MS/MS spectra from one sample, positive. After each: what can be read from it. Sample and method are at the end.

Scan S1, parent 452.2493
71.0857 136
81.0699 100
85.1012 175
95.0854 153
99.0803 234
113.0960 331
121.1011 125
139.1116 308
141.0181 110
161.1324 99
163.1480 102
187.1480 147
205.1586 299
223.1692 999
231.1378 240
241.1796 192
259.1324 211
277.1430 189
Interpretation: Fragments: 223.1692 C14H23O2+, 113.0960 C7H13O+. Likely formula C20H34O10 ([M+NH4]+, ion C20H38NO10+). Estimated probability 0.92. Retention 232 s.

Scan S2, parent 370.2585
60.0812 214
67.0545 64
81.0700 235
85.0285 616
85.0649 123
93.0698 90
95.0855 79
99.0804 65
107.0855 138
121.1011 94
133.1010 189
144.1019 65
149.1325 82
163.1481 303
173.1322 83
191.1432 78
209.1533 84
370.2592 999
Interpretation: Peaks explained: 163.1481 C12H19+, 85.0285 C4H5O2+, 81.0700 C6H9+. Fragments are those of a acylcarnitine. Mass fits CAR 13:2;O, C20H35NO5, as [M+H]+. The places of the oxygens and of any double bond are not determined. Retention 232 s.

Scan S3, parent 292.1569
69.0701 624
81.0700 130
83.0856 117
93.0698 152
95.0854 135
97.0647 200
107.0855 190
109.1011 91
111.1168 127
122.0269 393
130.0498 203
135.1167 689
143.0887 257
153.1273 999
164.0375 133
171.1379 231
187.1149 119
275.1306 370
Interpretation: Fragments: 153.1273 C10H17O+, 135.1167 C10H15+, 122.0269 C3H8NO2S+, 69.0701 C5H9+. Ion formula C13H26NO4S+; adduct and structure open. Estimated probability 0.99. Retention 233 s.

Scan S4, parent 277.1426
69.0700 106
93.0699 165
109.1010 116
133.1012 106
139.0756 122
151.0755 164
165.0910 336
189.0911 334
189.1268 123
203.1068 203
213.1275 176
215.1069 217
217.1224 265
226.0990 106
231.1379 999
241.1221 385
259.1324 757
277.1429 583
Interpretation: Fragments: 259.1324 C16H19O3+, 231.1379 C15H19O2+. Ion formula C16H21O4+; adduct and structure open. Estimated probability 1.00. Possibly an in-source product of S1. Retention 233 s.

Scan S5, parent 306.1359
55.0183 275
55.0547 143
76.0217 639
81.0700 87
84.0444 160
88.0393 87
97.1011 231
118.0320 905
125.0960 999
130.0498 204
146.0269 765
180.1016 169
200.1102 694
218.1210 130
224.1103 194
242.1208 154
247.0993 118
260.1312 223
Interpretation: Assigned ions: 146.0269 C5H8NO2S+, 125.0960 C8H13O+, 118.0320 C4H8NOS+. Likely formula C13H23NO5S ([M+H]+, ion C13H24NO5S+). Likely class: Carboxylic acids and derivatives. Estimated probability 0.97. Retention 233 s.

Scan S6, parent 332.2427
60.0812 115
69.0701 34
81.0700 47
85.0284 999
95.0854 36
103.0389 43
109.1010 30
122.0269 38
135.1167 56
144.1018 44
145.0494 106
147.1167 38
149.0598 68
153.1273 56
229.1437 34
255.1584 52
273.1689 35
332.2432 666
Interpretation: Main product ions: 145.0494 C6H9O4+, 85.0284 C4H5O2+, 60.0812 C3H10N+. Fragments are those of a acylcarnitine. Mass fits CAR 10:0;O, C17H33NO5, as [M+H]+. Retention 234 s.

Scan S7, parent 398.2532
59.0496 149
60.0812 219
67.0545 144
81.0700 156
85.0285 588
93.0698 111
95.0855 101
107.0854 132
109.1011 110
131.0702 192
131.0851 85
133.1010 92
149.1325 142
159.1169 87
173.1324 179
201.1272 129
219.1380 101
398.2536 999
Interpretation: Lipid: CAR 14:3;O2 (C21H35NO6, [M+H]+). The places of the oxygens and of any double bond are not determined. Retention 234 s.

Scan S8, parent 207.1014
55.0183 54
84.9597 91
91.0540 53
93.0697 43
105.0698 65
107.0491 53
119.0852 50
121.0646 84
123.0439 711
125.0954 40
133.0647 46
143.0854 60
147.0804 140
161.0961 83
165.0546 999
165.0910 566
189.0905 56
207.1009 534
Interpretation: Peaks explained: 165.0910 C10H13O2+, 165.0546 C9H9O3+, 161.0961 C11H13O+, 147.0804 C10H11O+, 123.0439 C7H7O2+, 121.0646 C8H9O+. Ion formula C12H15O3+; adduct and structure open. Estimated probability 1.00. Retention 236 s.

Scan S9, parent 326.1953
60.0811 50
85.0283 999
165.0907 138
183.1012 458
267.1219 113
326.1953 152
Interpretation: Main product ions: 267.1219 C14H19O5+, 183.1012 C10H15O3+, 165.0907 C10H13O2+, 85.0283 C4H5O2+, 60.0811 C3H10N+. [M+H]+ of CAR 10:3;O, C17H27NO5 (rule-based lipid annotation). Only the carbons, unsaturation and extra oxygens of the chain are known. Retention 237 s.

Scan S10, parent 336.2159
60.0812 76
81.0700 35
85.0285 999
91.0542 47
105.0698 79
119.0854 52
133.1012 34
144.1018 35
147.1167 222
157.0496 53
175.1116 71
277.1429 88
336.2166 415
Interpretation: Main product ions: 277.1429 C16H21O4+, 147.1167 C11H15+, 105.0698 C8H9+, 85.0285 C4H5O2+. Ion formula C19H30NO4+; adduct and structure open. Estimated probability 1.00. Retention 237 s.

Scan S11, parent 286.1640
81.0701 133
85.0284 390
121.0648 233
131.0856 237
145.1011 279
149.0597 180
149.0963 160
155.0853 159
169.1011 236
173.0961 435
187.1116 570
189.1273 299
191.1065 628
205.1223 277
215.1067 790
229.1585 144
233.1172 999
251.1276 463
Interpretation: Assigned ions: 233.1172 C14H17O3+, 215.1067 C14H15O2+. Likely formula C14H20O5 ([M+NH4]+, ion C14H24NO5+). Estimated probability 0.96. Retention 238 s.

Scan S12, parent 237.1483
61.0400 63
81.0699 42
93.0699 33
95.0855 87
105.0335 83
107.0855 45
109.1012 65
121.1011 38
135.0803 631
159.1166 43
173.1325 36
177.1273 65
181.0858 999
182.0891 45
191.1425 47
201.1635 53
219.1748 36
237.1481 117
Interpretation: Fragment formulas: 181.0858 C10H13O3+, 135.0803 C9H11O+, 95.0855 C7H11+. Ion formula C14H21O3+; adduct and structure open. Estimated probability 1.00. Retention 239 s.

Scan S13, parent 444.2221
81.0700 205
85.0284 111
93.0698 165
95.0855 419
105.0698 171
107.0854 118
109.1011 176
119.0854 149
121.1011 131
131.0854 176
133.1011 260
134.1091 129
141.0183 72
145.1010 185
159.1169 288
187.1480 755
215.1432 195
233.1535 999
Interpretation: Fragments: 233.1535 C15H21O2+, 187.1480 C14H19+, 95.0855 C7H11+. Likely formula C21H30O9 ([M+NH4]+, ion C21H34NO9+). Estimated probability 0.97. Retention 239 s.

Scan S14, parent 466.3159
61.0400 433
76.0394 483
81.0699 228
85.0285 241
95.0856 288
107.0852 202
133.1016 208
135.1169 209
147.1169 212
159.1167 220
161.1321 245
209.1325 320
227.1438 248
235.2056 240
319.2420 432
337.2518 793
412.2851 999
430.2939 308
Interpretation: Fragments: 412.2851 C26H38NO3+, 337.2518 C24H33O+, 319.2420 C24H31+, 76.0394 C2H6NO2+. Formula C26H43NO6, ion [M+H]+. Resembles glycocholic acid (CC(CCC(=O)NCC(=O)O)C1CCC2C3C(O)CC4CC(O)CCC4(C)C3CC(O)C12C) but not peak for peak; possibly an isomer. Retention 240 s.

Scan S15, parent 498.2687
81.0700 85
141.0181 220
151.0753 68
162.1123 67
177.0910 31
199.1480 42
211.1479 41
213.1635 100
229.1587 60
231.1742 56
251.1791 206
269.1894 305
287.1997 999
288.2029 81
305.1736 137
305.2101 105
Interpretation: Peaks explained: 287.1997 C19H27O2+, 269.1894 C19H25O+, 251.1791 C19H23+, 141.0181 C6H5O4+. Likely formula C25H36O9 ([M+NH4]+, ion C25H40NO9+). Likely class: Steroids and steroid derivatives. Estimated probability 0.93. Retention 240 s.
Possible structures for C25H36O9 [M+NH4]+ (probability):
- 0.10 11-Oxo-androsterone glucuronide, CC12CC(=O)C3C(CCC4CC(OC5OC(C(=O)O)C(O)C(O)C5O)CCC43C)C1CCC2=O
- 0.90 not listed

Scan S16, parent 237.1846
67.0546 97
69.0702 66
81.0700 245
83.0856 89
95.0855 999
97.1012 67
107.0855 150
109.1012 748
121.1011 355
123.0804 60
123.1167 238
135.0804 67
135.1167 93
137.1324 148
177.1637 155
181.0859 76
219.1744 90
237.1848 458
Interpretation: Ion formula C15H25O2+; adduct and structure open. Estimated probability 1.00. Retention 240 s.

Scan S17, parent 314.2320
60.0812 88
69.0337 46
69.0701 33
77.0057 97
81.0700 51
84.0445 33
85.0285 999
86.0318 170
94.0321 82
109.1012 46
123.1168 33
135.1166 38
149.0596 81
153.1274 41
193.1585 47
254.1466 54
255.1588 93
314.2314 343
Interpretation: Main product ions: 255.1588 C14H23O4+, 149.0596 C9H9O2+, 85.0285 C4H5O2+, 60.0812 C3H10N+. acylcarnitine; CAR 10:1; C17H31NO4; [M+H]+. The chain is known only by its carbons and double bonds. Retention 241 s.

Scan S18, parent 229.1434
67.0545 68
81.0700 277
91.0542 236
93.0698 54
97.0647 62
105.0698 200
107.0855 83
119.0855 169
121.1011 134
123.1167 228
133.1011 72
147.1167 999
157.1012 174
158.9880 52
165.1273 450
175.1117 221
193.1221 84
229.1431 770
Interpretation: FA 12:2;O2, C12H20O4, [M+H]+ (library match). Retention 241 s.

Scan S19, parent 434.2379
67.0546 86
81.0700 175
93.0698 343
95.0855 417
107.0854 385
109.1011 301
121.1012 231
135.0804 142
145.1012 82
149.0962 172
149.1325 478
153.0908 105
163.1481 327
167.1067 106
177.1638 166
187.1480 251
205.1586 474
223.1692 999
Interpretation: Assigned ions: 223.1692 C14H23O2+, 205.1586 C14H21O+, 149.1325 C11H17+. Likely formula C20H32O9 ([M+NH4]+, ion C20H36NO9+). Estimated probability 0.99. Retention 244 s.

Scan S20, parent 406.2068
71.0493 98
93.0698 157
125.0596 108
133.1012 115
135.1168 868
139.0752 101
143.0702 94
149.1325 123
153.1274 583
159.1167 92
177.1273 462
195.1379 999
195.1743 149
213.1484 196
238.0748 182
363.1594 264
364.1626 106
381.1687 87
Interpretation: Main product ions: 195.1379 C12H19O2+, 153.1274 C10H17O+, 135.1168 C10H15+. Likely formula C18H28O9 ([M+NH4]+, ion C18H32NO9+). Estimated probability 0.97. Retention 245 s.

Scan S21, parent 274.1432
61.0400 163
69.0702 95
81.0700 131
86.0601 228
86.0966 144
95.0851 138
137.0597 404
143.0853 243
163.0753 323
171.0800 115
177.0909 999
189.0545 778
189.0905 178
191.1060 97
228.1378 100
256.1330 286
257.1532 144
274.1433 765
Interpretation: Fragments: 189.0545 C11H9O3+, 177.0909 C11H13O2+, 137.0597 C8H9O2+. Ion formula C16H20NO3+; adduct and structure open. Estimated probability 0.99. Retention 245 s.
Possible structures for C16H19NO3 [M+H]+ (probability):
- 0.13 O=C(C=CC=Cc1ccc(O)c(O)c1)N1CCCCC1
- 0.87 not listed

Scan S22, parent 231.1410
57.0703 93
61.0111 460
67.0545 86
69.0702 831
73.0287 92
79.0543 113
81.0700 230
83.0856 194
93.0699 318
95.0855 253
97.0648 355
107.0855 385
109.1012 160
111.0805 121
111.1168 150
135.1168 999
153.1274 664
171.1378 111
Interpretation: Ion formula C12H23O2S+; adduct and structure open. Estimated probability 0.99. Retention 245 s.

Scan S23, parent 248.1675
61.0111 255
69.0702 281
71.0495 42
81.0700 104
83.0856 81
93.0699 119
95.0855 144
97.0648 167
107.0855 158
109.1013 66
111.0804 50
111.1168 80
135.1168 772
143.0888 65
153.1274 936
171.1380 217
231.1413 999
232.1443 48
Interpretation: Peaks explained: 231.1413 C12H23O2S+, 153.1274 C10H17O+, 135.1168 C10H15+, 69.0702 C5H9+. Ion formula C12H26NO2S+; adduct and structure open. Estimated probability 0.98. Retention 246 s.

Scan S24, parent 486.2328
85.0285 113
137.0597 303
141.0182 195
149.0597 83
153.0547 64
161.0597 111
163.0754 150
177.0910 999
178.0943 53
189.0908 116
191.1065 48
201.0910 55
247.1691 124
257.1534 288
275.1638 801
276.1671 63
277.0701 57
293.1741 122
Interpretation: Assigned ions: 275.1638 C17H23O3+, 177.0910 C11H13O2+, 137.0597 C8H9O2+. Likely formula C23H32O10 ([M+NH4]+, ion C23H36NO10+). Estimated probability 0.98. Retention 246 s.

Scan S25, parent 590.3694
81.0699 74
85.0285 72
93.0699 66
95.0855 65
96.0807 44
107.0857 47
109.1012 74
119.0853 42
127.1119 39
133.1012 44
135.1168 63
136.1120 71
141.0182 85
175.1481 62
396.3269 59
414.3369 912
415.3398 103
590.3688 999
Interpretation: Assigned ions: 414.3369 C27H44NO2+, 141.0182 C6H5O4+, 109.1012 C8H13+, 81.0699 C6H9+. Likely formula C33H51NO8 ([M+H]+, ion C33H52NO8+). Estimated probability 0.91. Retention 248 s.

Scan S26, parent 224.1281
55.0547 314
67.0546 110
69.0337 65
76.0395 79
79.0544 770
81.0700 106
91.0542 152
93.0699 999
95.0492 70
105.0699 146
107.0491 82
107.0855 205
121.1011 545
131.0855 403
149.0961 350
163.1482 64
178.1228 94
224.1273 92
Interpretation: Peaks explained: 131.0855 C10H11+, 121.1011 C9H13+, 93.0699 C7H9+, 79.0544 C6H7+. Ion formula C12H18NO3+; adduct and structure open. Estimated probability 1.00. Retention 249 s.

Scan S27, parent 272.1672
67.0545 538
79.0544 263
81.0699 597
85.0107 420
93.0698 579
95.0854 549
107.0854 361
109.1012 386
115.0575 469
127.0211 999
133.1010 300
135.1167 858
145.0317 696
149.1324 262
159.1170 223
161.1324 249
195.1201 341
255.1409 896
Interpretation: Peaks explained: 255.1409 C14H23O2S+, 145.0317 C6H9O2S+, 135.1167 C10H15+, 127.0211 C6H7OS+, 93.0698 C7H9+, 81.0699 C6H9+. Ion formula C14H26NO2S+; adduct and structure open. Estimated probability 0.93. Retention 249 s.

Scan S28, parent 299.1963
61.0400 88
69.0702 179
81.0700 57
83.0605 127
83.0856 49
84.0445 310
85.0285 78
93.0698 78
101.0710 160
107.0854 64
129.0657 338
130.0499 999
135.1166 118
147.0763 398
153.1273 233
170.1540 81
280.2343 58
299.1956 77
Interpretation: Peaks explained: 147.0763 C5H11N2O3+, 130.0499 C5H8NO3+, 129.0657 C5H9N2O2+. Ion formula C15H27N2O4+; adduct and structure open. Estimated probability 1.00. Retention 249 s.

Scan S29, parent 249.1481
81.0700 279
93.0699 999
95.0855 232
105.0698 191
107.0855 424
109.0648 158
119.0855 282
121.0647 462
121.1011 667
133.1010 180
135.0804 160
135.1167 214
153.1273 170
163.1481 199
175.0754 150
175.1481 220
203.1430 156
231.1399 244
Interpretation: Ion formula C15H21O3+; adduct and structure open. Estimated probability 1.00. Retention 250 s.

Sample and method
Sample origin: Homo sapiens
Acquired on: Q Exactive
Preparation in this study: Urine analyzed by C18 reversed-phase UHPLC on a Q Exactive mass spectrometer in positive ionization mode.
Sample metadata: method: C18 RP-UHPLC positive mode, Q Exactive; clinical group: healthy; material: urine
Study: SEED Grants - - Urine
